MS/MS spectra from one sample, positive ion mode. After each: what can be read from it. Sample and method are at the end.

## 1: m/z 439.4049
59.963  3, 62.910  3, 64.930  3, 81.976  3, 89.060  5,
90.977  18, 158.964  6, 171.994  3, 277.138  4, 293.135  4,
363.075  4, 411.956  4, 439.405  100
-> No annotation. tR 492 s.

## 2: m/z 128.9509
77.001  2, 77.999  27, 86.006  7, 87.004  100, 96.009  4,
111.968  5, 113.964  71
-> No confident match or formula. tR 507 s.

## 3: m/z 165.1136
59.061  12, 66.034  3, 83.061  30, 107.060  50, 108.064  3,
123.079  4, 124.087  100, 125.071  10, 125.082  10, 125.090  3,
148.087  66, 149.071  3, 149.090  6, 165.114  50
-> Ion formula C8H13N4+; adduct and structure open. (p = 1.00). tR 496 s.
Fragment ions: m/z 59.061 C2H7N2+ loss of C6H6N2; m/z 83.061 C4H7N2+ loss of C4H6N2; m/z 107.060 C6H7N2+ loss of C2H6N2; m/z 124.087 C6H10N3+ loss of C2H3N; m/z 125.082 C5H9N4+ loss of C3H4; m/z 148.087 C8H10N3+ loss of NH3; m/z 165.114 C8H13N4+ (precursor)

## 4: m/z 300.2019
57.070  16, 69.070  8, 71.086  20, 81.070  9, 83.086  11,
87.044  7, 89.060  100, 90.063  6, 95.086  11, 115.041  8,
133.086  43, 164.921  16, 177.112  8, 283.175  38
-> Hexaethylene glycol, OCCOCCOCCOCCOCCOCCO or a close isomer (C12H26O7, [M+NH4]+). (p = 0.94). tR 583 s.
Fragment ions: m/z 57.070 C4H9+; m/z 69.070 C5H9+; m/z 71.086 C5H11+; m/z 81.070 C6H9+; m/z 83.086 C6H11+; m/z 87.044 C4H7O2+; m/z 89.060 C4H9O2+; m/z 95.086 C7H11+; m/z 133.086 C6H13O3+ loss of C6H17NO4; m/z 283.175 C12H27O7+ loss of NH3
Ranked candidates for C12H26O7 [M+NH4]+: Hexaethylene glycol, OCCOCCOCCOCCOCCOCCO, p=0.47; something else, p=0.53

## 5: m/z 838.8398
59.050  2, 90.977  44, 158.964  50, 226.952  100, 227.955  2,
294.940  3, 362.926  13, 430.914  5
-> No annotation. tR 496 s.

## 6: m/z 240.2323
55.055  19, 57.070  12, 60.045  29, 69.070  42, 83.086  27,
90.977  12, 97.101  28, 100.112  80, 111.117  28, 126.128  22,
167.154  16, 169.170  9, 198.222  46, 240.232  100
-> Ion formula C15H30NO+; adduct and structure open. (p = 1.00). tR 496 s.
Fragment ions: m/z 55.055 C4H7+ loss of C11H23NO; m/z 57.070 C4H9+ loss of C11H21NO; m/z 60.045 C2H6NO+ loss of C13H24; m/z 69.070 C5H9+ loss of C10H21NO; m/z 83.086 C6H11+ loss of C9H19NO; m/z 97.101 C7H13+ loss of C8H17NO; m/z 100.112 C6H14N+ loss of C9H16O; m/z 111.117 C8H15+ loss of C7H15NO; m/z 126.128 C8H16N+ loss of C7H14O; m/z 198.222 C13H28N+ loss of C2H2O; m/z 240.232 C15H30NO+ (precursor)

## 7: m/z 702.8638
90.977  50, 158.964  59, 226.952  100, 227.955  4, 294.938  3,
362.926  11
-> Unknown. tR 496 s.

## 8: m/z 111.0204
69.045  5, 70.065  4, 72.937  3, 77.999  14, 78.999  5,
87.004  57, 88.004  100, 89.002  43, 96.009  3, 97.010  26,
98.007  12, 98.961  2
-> Not annotated. tR 497 s.

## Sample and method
Sample origin: Homo sapiens
Instrument: Q Exactive
Study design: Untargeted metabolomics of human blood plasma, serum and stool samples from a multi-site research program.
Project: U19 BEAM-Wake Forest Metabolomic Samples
